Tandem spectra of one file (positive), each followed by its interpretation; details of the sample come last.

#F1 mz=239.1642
> 25 %: 81.0706 [C6H9+] 85.0291 [C4H5O2+] 93.0705 [C7H9+] 95.0862 [C7H11+] 97.0654 [C6H9O+] 105.0704 [C8H9+] 107.0861 [C8H11+] 109.0653 [C7H9O+] 109.1017 [C8H13+] 111.0445 [C6H7O2+] 111.0809 [C7H11O+] 113.0601 [C6H9O2+] 119.0859 [C9H11+] 121.1016 [C9H13+] 123.0446 [C7H7O2+] 123.0809 [C8H11O+] 133.1015 [C10H13+] 137.0963 [C9H13O+] 161.1327 [C12H17+] 175.1122 [C12H15O+] 179.1071 [C11H15O2+] 181.0862 [C10H13O3+] 193.1226 [C12H17O2+] 193.1592 [C13H21O+] 203.1071 221.0819 221.1538 [C14H21O2+] 239.1637 [C14H23O3+ (precursor)]
Identity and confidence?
Ion formula C14H23O3+; adduct and structure open. It comes off at 722 s.

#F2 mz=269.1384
> 25 %: 81.0706 [C6H9+] 95.0862 [C7H11+] 97.0653 [C6H9O+] 107.0860 [C8H11+] 109.0653 [C7H9O+] 121.1016 [C9H13+] 123.0808 [C8H11O+] 145.1014 [C11H13+] 149.0964 [C10H13O+] 151.0757 [C9H11O2+] 163.1121 [C11H15O+] 179.1069 [C11H15O2+] 191.1071 [C12H15O2+] 193.0864 [C11H13O3+] 207.1021 [C12H15O3+] 209.1177 [C12H17O3+] 223.0968 [C12H15O4+] 233.1537 251.1278 [C14H19O4+] 251.2010 | 5–25 %: 109.1017 [C8H13+] 111.0446 [C6H7O2+] 126.0223 151.1121 [C10H15O+] 161.0961 [C11H13O+] 167.1069 [C10H15O2+] 205.1225 [C13H17O2+] 251.0912
Which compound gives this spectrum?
Ion formula C14H21O5+; adduct and structure open. It comes off at 721 s.

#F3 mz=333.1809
> 25 %: 116.0710 [C5H10NO2+] 120.0812 [C8H10N+] 255.0923 | 5–25 %: 70.0660 [C4H8N+] 190.1230 [C12H16NO+] 253.0863 254.0898 273.1028 287.2011 | ≤ 5 %: 81.0706 95.0862 109.1017 213.0818 218.1180 269.1544 271.0967 272.1004
Annotation?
C18H25N2O4+; most likely C18H24N2O4 as [M+H]+. No structure assigned. Class: Carboxylic acids and derivatives. It comes off at 725 s.

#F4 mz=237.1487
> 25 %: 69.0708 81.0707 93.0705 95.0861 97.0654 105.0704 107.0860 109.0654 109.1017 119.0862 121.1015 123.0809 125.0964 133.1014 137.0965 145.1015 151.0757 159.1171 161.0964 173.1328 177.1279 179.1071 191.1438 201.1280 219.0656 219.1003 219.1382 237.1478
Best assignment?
No confident match or formula. It comes off at 720 s.

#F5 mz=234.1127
> 25 %: 71.0500 [C4H7O+] 145.1015 [C11H13+] 160.1123 [C11H14N+] 188.1074 [C12H14NO+] | 5–25 %: 91.0549 [C7H7+] 116.0500 [C8H6N+] 118.0656 [C8H8N+] 119.0860 [C9H11+] 131.0494 [C9H7O+] 170.0968 [C12H12N+] 173.0813 216.1024 [C13H14NO2+] 217.1077 234.1129 [C13H16NO3+ (precursor)] | ≤ 5 %: 81.0706 89.0604 95.0864 110.0605 111.0444 117.0704 133.1014 143.0858 [C11H11+] 155.0705 172.1123 188.0729 189.1109 190.0862 216.1353
What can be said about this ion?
Ion formula C13H16NO3+; adduct and structure open. It comes off at 720 s.

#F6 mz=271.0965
> 25 %: 211.0757 [C14H11O2+] 253.0863 [C16H13O3+] 271.0970 [C16H15O4+ (precursor)] | 5–25 %: 147.1171 165.1277 | ≤ 5 %: 93.0705 95.0861 97.0654 101.0602 107.0861 109.1017 115.0759 121.1015 123.0808 123.1173 139.0755 155.1069 175.1122 183.1384 189.1280 193.1228 207.1387 212.0793 217.1230 229.1438 235.1333
Annotation?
Best ion formula, uncertain: C16H15O4+. It comes off at 723 s.

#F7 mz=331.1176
> 25 %: 253.0862 [C16H13O3+] 271.0968 [C16H15O4+] | 5–25 %: 211.0757 [C14H11O2+] | ≤ 5 %: 254.0897
Annotation?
C18H19O6+; most likely C18H18O6 as [M+H]+. No structure assigned. It comes off at 722 s.
Structure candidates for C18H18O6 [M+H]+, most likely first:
- 0.30 O=C(O)CCc1ccc(O)c(-c2cc(CCC(=O)O)ccc2O)c1
- 0.22 O=C(O)CCc1ccc(Oc2cc(CCC(=O)O)ccc2O)cc1
- 0.48 other

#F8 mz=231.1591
> 25 %: 67.0551 [C5H7+] 71.0864 [C5H11+] 79.0550 [C6H7+] 81.0706 [C6H9+] 85.1019 [C6H13+] 93.0705 [C7H9+] 95.0862 [C7H11+] 97.0654 [C6H9O+] 99.0811 [C6H11O+] 107.0861 [C8H11+] 109.1017 [C8H13+] 113.0966 [C7H13O+] 121.1016 [C9H13+] 123.1173 [C9H15+] 135.1172 [C10H15+] 137.0965 [C9H13O+] 149.1328 [C11H17+] 155.1070 [C9H15O2+] 213.1283 | 5–25 %: 69.0344 [C4H5O+] 69.0707 [C5H9+] 83.0863 [C6H11+] 85.0655 [C5H9O+] 111.0811 [C7H11O+] 133.1016 [C10H13+] 151.1122 [C10H15O+] 167.1435 [C11H19O+] 195.1175
What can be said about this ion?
Ion formula C12H23O4+; adduct and structure open. It comes off at 722 s.

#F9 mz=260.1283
> 25 %: 214.1231 [C14H16NO+] 242.1179 [C15H16NO2+] | 5–25 %: 198.0918 [C13H12NO+] | ≤ 5 %: 95.0861 97.0654 109.1016 119.0860 121.1017 133.1018 137.0963 137.1076 165.0916 172.0763 179.1069 183.1384 186.0920 [C12H12NO+] 207.1022 207.1385 215.1270 243.1229 260.1295 [C15H18NO3+ (precursor)]
Which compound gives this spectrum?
C15H18NO3+; most likely C15H17NO3 as [M+H]+. No structure assigned. It comes off at 719 s.

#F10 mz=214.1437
> 25 %: 70.0659 [C4H8N+] 116.0710 [C5H10NO2+] | 5–25 %: 81.0706 [C6H9+] 99.0810 [C6H11O+] 168.1385 [C10H18NO+] 214.1442 [C11H20NO3+ (precursor)] | ≤ 5 %: 71.0863 [C5H11+] 111.0809
Best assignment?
Level 3: related to the [M+H]+ ion of a known compound, CCCCCCCCCCCC(=O)N1CCCC1C(=O)O, with -C6H12 (-84.0939 Da). Likely C11H19NO3, observed as [M+H]+. Reads as C6H12 fewer (shorter chain). The formula is firmer than the structure. It comes off at 723 s.

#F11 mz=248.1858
> 25 %: 81.0706 [C6H9+] 85.0655 [C5H9O+] 107.0860 [C8H11+] 113.0966 [C7H13O+] 123.1172 [C9H15+] 125.0965 [C8H13O+] 131.0495 188.1155 202.1314 230.1263 | 5–25 %: 69.0343 [C4H5O+] 83.0862 [C6H11+] 85.1019 [C6H13+] 95.0861 [C7H11+] 97.1017 [C7H13+] 99.0811 [C6H11O+] 121.1015 [C9H13+] 123.0808 [C8H11O+] 143.1069 [C8H15O2+] 149.1329 [C11H17+] 167.1432 [C11H19O+] 174.1007 174.1363 185.1540 [C11H21O2+] 187.1114 195.1383 [C12H19O2+] 201.1281 202.0874
Annotation?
C12H26NO4+; most likely C12H22O4 as [M+NH4]+. No structure assigned. It comes off at 721 s.

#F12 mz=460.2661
> 25 %: 86.0971 [C5H12N+] 120.0659 [C4H10NO3+] 184.1701 [C11H22NO+] 213.0874 [C9H13N2O4+] 231.0979 [C9H15N2O5+] | 5–25 %: 84.0451 [C4H6NO+] 102.0555 [C4H8NO2+] 128.1074 [C7H14NO+] 174.1129 [C8H16NO3+] 185.0926 [C8H13N2O3+] 198.1856 [C12H24NO+] 212.1650 [C12H22NO2+] 335.1398 | ≤ 5 %: 69.0708 74.0609 81.0706 99.0811 116.0710 121.1017 130.0505 [C5H8NO3+] 140.0708 [C7H10NO2+] 151.1120 169.0615 174.0764 214.1441 244.1908 270.2069 293.2130
Identity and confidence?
C21H38N3O8+; most likely C21H37N3O8 as [M+H]+. No structure assigned. It comes off at 720 s.

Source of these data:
Sample origin: Mus musculus
Instrument: Q-Exactive
Study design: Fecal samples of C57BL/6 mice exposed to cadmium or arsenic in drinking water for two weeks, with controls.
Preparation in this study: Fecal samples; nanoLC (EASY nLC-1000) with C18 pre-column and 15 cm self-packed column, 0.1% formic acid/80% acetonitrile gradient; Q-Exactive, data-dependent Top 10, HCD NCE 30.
Strain: C57BL/6
Method: nanoLC Q-Exactive positive DDA
Medium: drinking water
Material: feces
Time: 2 weeks exposure
Project: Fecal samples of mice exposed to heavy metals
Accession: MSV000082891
